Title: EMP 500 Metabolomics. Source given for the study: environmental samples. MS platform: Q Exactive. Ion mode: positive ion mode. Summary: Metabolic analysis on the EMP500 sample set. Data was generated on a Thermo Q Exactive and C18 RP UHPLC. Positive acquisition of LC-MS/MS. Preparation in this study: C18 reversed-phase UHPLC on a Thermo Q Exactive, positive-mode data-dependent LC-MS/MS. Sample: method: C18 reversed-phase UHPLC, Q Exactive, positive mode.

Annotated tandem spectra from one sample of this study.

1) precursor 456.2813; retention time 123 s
strong (>30%): 70.065 [C4H8N+] 86.096 [C5H12N+] 200.139 [C9H18N3O2+] 228.134 [C10H18N3O3+] 229.155 [C11H21N2O3+]
medium (5-30%): 116.071 [C5H10NO2+] 141.102 [C7H13N2O+] 155.118 [C8H15N2O+] 183.113 [C9H15N2O2+] 341.218 [C16H29N4O4+]
weak (<5%): 72.081 [C4H10N+] 173.092 [C7H13N2O3+] 183.149 [C10H19N2O+] 230.158
Annotation?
C21H38N5O6+; most likely C21H37N5O6 as [M+H]+. No structure assigned. Class: Polypeptides. Confidence 0.97.

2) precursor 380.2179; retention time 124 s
strong (>30%): 86.096 [C5H12N+] 187.144 [C9H19N2O2+]
medium (5-30%): 70.065 [C4H8N+] 72.081 [C4H10N+] 74.060 [C3H8NO+] 101.071 [C4H9N2O+] 120.081 [C8H10N+] 142.123 [C8H16NO+] 166.086 [C9H12NO2+] 215.139 [C10H19N2O3+] 221.128 [C12H17N2O2+]
weak (<5%): 58.066 [C3H8N+] 143.118 [C7H15N2O+] 267.133 [C13H19N2O4+]
What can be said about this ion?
C19H30N3O5+; most likely C19H29N3O5 as [M+H]+. No structure assigned. Class: Polypeptides. Confidence 0.98.
Structure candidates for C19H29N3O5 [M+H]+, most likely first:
Thr-Ile-Phe, CCC(C)C(NC(=O)C(N)C(C)O)C(=O)NC(Cc1ccccc1)C(=O)O: 0.44
Thr-Leu-Phe, CC(C)CC(NC(=O)C(N)C(C)O)C(=O)NC(Cc1ccccc1)C(=O)O: 0.07
something else: 0.49

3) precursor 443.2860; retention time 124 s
strong (>30%): 70.065 [C4H8N+] 86.096 [C5H12N+] 187.144 [C9H19N2O2+] 229.155 [C11H21N2O3+]
medium (5-30%): 101.071 [C4H9N2O+] 116.071 [C5H10NO2+] 215.139 [C10H19N2O3+] 230.158
What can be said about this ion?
C21H39N4O6+; most likely C21H38N4O6 as [M+H]+. No structure assigned. Confidence 0.97.
Structure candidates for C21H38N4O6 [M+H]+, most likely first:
CCC(C)C(NC(=O)C(N)C(C)O)C(=O)NC(C(=O)N1CCCC1C(=O)O)C(C)CC (in silico): 0.07
CCC(C)C(NC(=O)C(N)C(C)O)C(=O)NC(CC(C)C)C(=O)N1CCCC1C(=O)O (in silico): 0.04
something else: 0.89

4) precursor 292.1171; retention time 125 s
strong (>30%): 112.076 [C6H10NO+] 156.081 [C11H10N+] 184.112 [C13H14N+] 212.107 [C14H14NO+ loss of CH4O4] 230.117 [C14H16NO2+ loss of CH2O3] 274.107 [C15H16NO4+ loss of H2O] 292.118 [C15H18NO5+ (precursor)]
medium (5-30%): 70.065 [C4H8N+] 84.081 [C5H10N+] 86.096 [C5H12N+] 91.054 [C7H7+] 98.060 [C5H8NO+] 105.070 [C8H9+] 126.055 [C6H8NO2+] 137.046 137.059 [C8H9O2+] 142.050 [C6H8NO3+] 143.085 [C11H11+] 165.055 [C9H9O3+] 186.128 [C13H16N+] 200.107 [C13H14NO+ loss of C2H4O4] 202.086 [C12H12NO2+ loss of C3H6O3] 202.122 [C13H16NO+ loss of C2H2O4] 228.102 [C14H14NO2+ loss of CH2O2 + H2O] 231.121 248.128 [C14H18NO3+ loss of CO2] 256.096 [C15H14NO3+ loss of 2 H2O]
weak (<5%): 210.092 [C14H12NO+ loss of CH6O4]
What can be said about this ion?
Tentative composition C15H18NO5+. Confidence 0.70.

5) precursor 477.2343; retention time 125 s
strong (>30%): 70.065 [C4H8N+] 215.139 [C10H19N2O3+] 263.139 [C14H19N2O3+]
medium (5-30%): 72.081 [C4H10N+] 86.096 [C5H12N+] 120.081 [C8H10N+] 187.108 [C8H15N2O3+] 235.107 [C12H15N2O3+]
weak (<5%): 116.071 [C5H10NO2+]
What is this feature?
C23H33N4O7+; most likely C23H32N4O7 as [M+H]+. No structure assigned. Class: Carboxylic acids and derivatives. Confidence 0.97.
Structure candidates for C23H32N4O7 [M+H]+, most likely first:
CC(C)C(N)C(=O)NC(CC(=O)O)C(=O)N1CCCC1C(=O)NC(Cc1ccccc1)C(=O)O (in silico): 0.15
CC(C)C(NC(=O)C(N)CC(=O)O)C(=O)N1CCCC1C(=O)NC(Cc1ccccc1)C(=O)O (in silico): 0.03
something else: 0.82

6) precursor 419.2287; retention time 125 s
strong (>30%): 70.065 [C4H8N+] 215.139 [C10H19N2O3+] 263.139 [C14H19N2O3+]
medium (5-30%): 72.081 [C4H10N+] 86.096 [C5H12N+] 116.071 [C5H10NO2+] 120.081 [C8H10N+] 129.102 [C6H13N2O+] 143.118 [C7H15N2O+] 177.102 [C10H13N2O+]
What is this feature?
C21H31N4O5+; most likely C21H30N4O5 as [M+H]+. No structure assigned. Class: Polypeptides. Confidence 0.96.
Structure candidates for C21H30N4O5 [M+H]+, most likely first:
CC(C)C(NC(=O)C1CCCN1C(=O)C(Cc1ccccc1)NC(=O)CN)C(=O)O (in silico): 0.22
something else: 0.78

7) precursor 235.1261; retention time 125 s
strong (>30%): 58.066 [C3H8N+] 175.045 [C10H9NS+•] 190.068 [C11H12NS+ loss of C2H7N]
medium (5-30%): 235.126 [C13H19N2S+ (precursor)]
weak (<5%): 191.072
Which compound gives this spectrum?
C13H19N2S+; most likely C13H18N2S as [M+H]+. No structure assigned. Class: Indoles and derivatives. Confidence 0.98.
Structure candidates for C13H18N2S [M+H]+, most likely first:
5-MeS-DMT, CSc1ccc2[nH]cc(CCN(C)C)c2c1: 0.26
CSc1[nH]c2ccccc2c1CCN(C)C (in silico): 0.07
N,N-dimethyl-2-(4-methylsulfanyl-1H-indol-3-yl)ethanamine, CSc1cccc2[nH]cc(CCN(C)C)c12: 0.05
something else: 0.62

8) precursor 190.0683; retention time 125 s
strong (>30%): 175.045 [C10H9NS+•] 190.068 [C11H12NS+ (precursor)]
medium (5-30%): 143.073 [C10H9N+•]
Annotation?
The ion is C11H12NS+. Confidence 0.98.

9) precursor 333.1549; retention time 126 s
strong (>30%): 273.123 [C15H17N2O3+ loss of CH4N2O] 274.106 [C15H16NO4+ loss of CH5N3] 333.155 [C16H21N4O4+ (precursor)]
medium (5-30%): 70.065 [C4H8N+] 72.081 [C4H10N+] 86.096 [C5H12N+] 103.054 [C8H7+] 113.071 [C5H9N2O+] 131.049 [C9H7O+] 176.071 [C10H10NO2+] 188.071 [C11H10NO2+] 227.118 [C14H15N2O+] 228.102 [C14H14NO2+] 230.117 [C14H16NO2+] 255.112 [C15H15N2O2+ loss of CH6N2O2] 316.127
weak (<5%): 84.081 [C5H10N+] 96.081 [C6H10N+] 105.070 [C8H9+] 110.071 [C5H8N3+] 112.087 [C5H10N3+] 116.070 [C5H10NO2+] 120.081 [C8H10N+] 173.129 [C8H17N2O2+] 202.086 [C12H12NO2+] 232.060 [C12H10NO4+] 275.110 315.143
Best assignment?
Formula C16H20N4O4 ([M+H]+), rings plus double bonds: 9. No structure assigned.

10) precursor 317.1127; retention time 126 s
strong (>30%): 72.081 [C4H10N+] 86.096 227.118 [C14H15N2O+ loss of C2H2O4] 317.113 [C16H17N2O5+ (precursor)]
medium (5-30%): 69.070 [C5H9+] 70.065 [C4H8N+] 84.044 [C4H6NO+] 84.081 [C5H10N+] 96.081 [C6H10N+] 105.070 [C8H9+] 110.071 116.071 [C5H10NO2+] 120.044 [C7H6NO+] 120.081 [C8H10N+] 129.102 132.102 143.118 145.029 [C9H5O2+] 146.117 157.134 158.118 171.113 188.107 [C12H14NO+] 249.050 [C11H9N2O5+ loss of C5H8]
weak (<5%): 149.096 [C10H13O+] 213.103 [C13H13N2O+] 228.121 299.102 [C16H15N2O4+ loss of H2O]
What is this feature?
C16H17N2O5+ fits the precursor and fragments; [M+H]+ of C16H16N2O5. Structure not assigned.

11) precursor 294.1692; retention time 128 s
strong (>30%): 158.118 [C8H16NO2+]
medium (5-30%): 70.065 [C4H8N+] 86.096 [C5H12N+] 102.055 [C4H8NO2+] 107.049 [C7H7O+] 112.112 [C7H14N+] 130.123 [C7H16NO+] 202.159 [C14H20N+ loss of C2H4O4] 248.164 [C15H22NO2+ loss of CH2O2] 294.169 [C16H24NO4+ (precursor)]
weak (<5%): 105.070 [C8H9+] 135.080 [C9H11O+]
What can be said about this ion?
The ion is C16H24NO4+. Class: Carboxylic acids and derivatives. Confidence 0.99.

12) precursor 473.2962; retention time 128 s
strong (>30%): 86.096 [C5H12N+]
medium (5-30%): 70.065 [C4H8N+] 72.081 [C4H10N+] 132.102 [C6H14NO2+] 183.113 [C9H15N2O2+] 185.165 [C10H21N2O+] 199.180 [C11H23N2O+] 201.123 [C9H17N2O3+] 215.139 [C10H19N2O3+] 229.118 [C10H17N2O4+] 243.133 [C11H19N2O4+] 245.186 [C12H25N2O3+] 247.110
weak (<5%): 102.055 [C4H8NO2+] 197.128 [C10H17N2O2+] 213.123 [C10H17N2O3+] 227.175 [C12H23N2O2+]
Annotation?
C22H41N4O7+; most likely C22H40N4O7 as [M+H]+. No structure assigned. Confidence 0.98.

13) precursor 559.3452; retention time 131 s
strong (>30%): 86.096 [C5H12N+]
medium (5-30%): 70.065 [C4H8N+] 72.081 [C4H10N+] 155.118 [C8H15N2O+] 171.113 [C8H15N2O2+] 173.128 [C8H17N2O2+] 201.123 [C9H17N2O3+] 202.082 [C7H12N3O4+] 228.134 [C10H18N3O3+] 229.155 [C11H21N2O3+] 240.134 [C11H18N3O3+] 269.160 287.171 [C12H23N4O4+] 297.155 315.165 [C13H23N4O5+] 382.245 [C18H32N5O4+] 400.256 [C18H34N5O5+] 410.240 [C19H32N5O5+] 428.250 [C19H34N5O6+] 559.348 [C25H47N6O8+ (precursor)]
weak (<5%): 116.071 [C5H10NO2+] 159.092 [C10H11N2+] 245.186 [C12H25N2O3+]
What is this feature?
C25H47N6O8+; most likely C25H46N6O8 as [M+H]+. No structure assigned. Class: Carboxylic acids and derivatives. Confidence 0.98.

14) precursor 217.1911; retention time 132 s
strong (>30%): 97.101 [C7H13+] 114.128 [C7H16N+] 156.138 [C9H18NO+ loss of C2H7NO] 185.165 [C10H21N2O+ loss of CH4O] 217.191 [C11H25N2O2+ (precursor)]
medium (5-30%): 55.055 [C4H7+] 69.070 [C5H9+] 72.045 [C3H6NO+] 89.071 [C3H9N2O+] 105.070 [C8H9+] 129.127 [C8H17O+ loss of C3H8N2O] 143.073 144.081 146.154 [C8H20NO+ loss of C3H5NO] 168.138 [C10H18NO+ loss of CH7NO] 173.107
weak (<5%): 125.060 157.142 200.164 [C11H22NO2+ loss of NH3]
What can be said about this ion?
The ion is C11H25N2O2+. Confidence 0.99.

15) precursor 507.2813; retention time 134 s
strong (>30%): 70.065 [C4H8N+] 86.096 [C5H12N+] 120.081 [C8H10N+]
medium (5-30%): 72.081 [C4H10N+] 84.044 [C4H6NO+] 110.071 [C5H8N3+] 116.071 [C5H10NO2+] 166.086 [C9H12NO2+] 185.165 [C10H21N2O+] 199.180 [C11H23N2O+] 213.160 [C11H21N2O2+] 215.139 [C10H19N2O3+] 227.176 [C12H23N2O2+] 229.118 [C10H17N2O4+] 231.113 [C13H15N2O2+] 233.165 [C14H21N2O+] 243.134 [C11H19N2O4+] 247.129 [C10H19N2O5+] 261.160 [C15H21N2O2+] 277.118 [C14H17N2O4+] 281.113 [C13H17N2O5+]
weak (<5%): 121.084 219.149 [C13H19N2O+] 229.154 [C11H21N2O3+] 230.158 247.110
Identity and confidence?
C25H39N4O7+; most likely C25H38N4O7 as [M+H]+. No structure assigned. Confidence 0.96.

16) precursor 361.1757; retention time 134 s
strong (>30%): 86.096 [C5H12N+] 343.165 [C19H23N2O4+ loss of H2O]
medium (5-30%): 70.065 [C4H8N+] 72.081 [C4H10N+] 87.100 105.070 [C8H9+] 107.049 [C7H7O+] 116.071 [C5H10NO2+] 200.184 221.129 [C12H17N2O2+] 315.170 [C18H23N2O3+ loss of CH2O2] 325.154 [C19H21N2O3+ loss of 2 H2O] 344.169 361.176 [C19H25N2O5+ (precursor)]
weak (<5%): 110.071 120.081 [C8H10N+] 136.075 [C8H10NO+] 199.180
Annotation?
Tentative composition C19H25N2O5+. Confidence 0.80.

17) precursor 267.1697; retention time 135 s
strong (>30%): 267.171 [C14H23N2O3+ (precursor)]
medium (5-30%): 58.066 [C3H8N+] 70.065 [C4H8N+] 73.029 [C3H5O2+] 86.096 [C5H12N+] 89.060 97.028 [C5H5O2+] 105.070 [C8H9+] 110.071 120.081 [C8H10N+] 133.086 221.165 [C13H21N2O+ loss of CH2O2]
weak (<5%): 72.081 [C4H10N+] 84.081 [C5H10N+] 91.054 [C7H7+] 93.070 [C7H9+] 96.081 [C6H10N+] 119.086 [C9H11+] 121.065 [C8H9O+] 127.063 128.071 [C6H10NO2+] 134.097 [C9H12N+] 140.070 [C7H10NO2+] 176.144 [C12H18N+ loss of C2H5NO3] 204.102 [C12H14NO2+ loss of C2H9NO] 220.133 [C13H18NO2+ loss of CH5NO] 222.150 [C13H20NO2+ loss of CH3NO] 250.144 [C14H20NO3+ loss of NH3]
Identity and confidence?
Tentative composition C14H23N2O3+. Confidence 0.86.

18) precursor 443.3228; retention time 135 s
strong (>30%): 72.081 [C4H10N+] 86.096 [C5H12N+]
medium (5-30%): 70.065 [C4H8N+] 110.071 [C5H8N3+] 116.070 [C5H10NO2+] 120.081 [C8H10N+] 130.086 [C6H12NO2+] 171.149 [C9H19N2O+] 185.165 [C10H21N2O+] 199.180 [C11H23N2O+] 213.160 [C11H21N2O2+] 217.155 [C10H21N2O3+] 227.175 [C12H23N2O2+] 231.170 [C11H23N2O3+] 243.170 [C12H23N2O3+]
weak (<5%): 96.081 [C6H10N+] 105.070 [C8H9+] 199.144 [C10H19N2O2+] 245.185 [C12H25N2O3+]
Best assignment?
C22H43N4O5+; most likely C22H42N4O5 as [M+H]+. No structure assigned. Class: Polypeptides. Confidence 0.97.

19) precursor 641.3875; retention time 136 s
strong (>30%): 70.065 [C4H8N+] 86.096 [C5H12N+] 155.081 [C7H11N2O2+] 284.123 [C12H18N3O5+] 415.219 [C18H31N4O7+]
medium (5-30%): 72.081 [C4H10N+] 102.055 [C4H8NO2+] 116.071 [C5H10NO2+] 127.087 [C6H11N2O+] 132.102 [C6H14NO2+] 159.077 [C6H11N2O3+] 169.133 [C9H17N2O+] 187.071 [C7H11N2O4+] 197.128 [C10H17N2O2+] 199.180 [C11H23N2O+] 227.175 [C12H23N2O2+] 243.134 [C11H19N2O4+] 256.129 [C11H18N3O4+] 302.133 397.208 [C18H29N4O6+] 416.222
weak (<5%): 110.071 [C5H8N3+] 261.143 318.165 [C13H24N3O6+]
Which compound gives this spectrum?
C30H53N6O9+; most likely C30H52N6O9 as [M+H]+. No structure assigned. Confidence 0.93.

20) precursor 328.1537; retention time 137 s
strong (>30%): 70.065 [C4H8N+] 72.081 [C4H10N+] 73.029 [C3H5O2+] 86.096 [C5H12N+] 89.060 105.070 [C8H9+] 112.112 [C7H14N+] 133.086 146.096 [C10H12N+] 169.133 192.102 [C11H14NO2+] 225.196
medium (5-30%): 56.050 [C3H6N+] 58.066 [C3H8N+] 69.070 [C5H9+] 84.081 [C5H10N+] 96.081 [C6H10N+] 107.049 [C7H7O+] 110.071 116.070 [C5H10NO2+] 120.081 [C8H10N+] 134.097 [C9H12N+] 156.077 177.113 215.138 282.149 [C18H20NO2+ loss of CH2O2] 283.175 328.156 [C19H22NO4+ (precursor)]
Identity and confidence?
C19H22NO4+; most likely C19H21NO4 as [M+H]+. No structure assigned. Confidence 0.82.
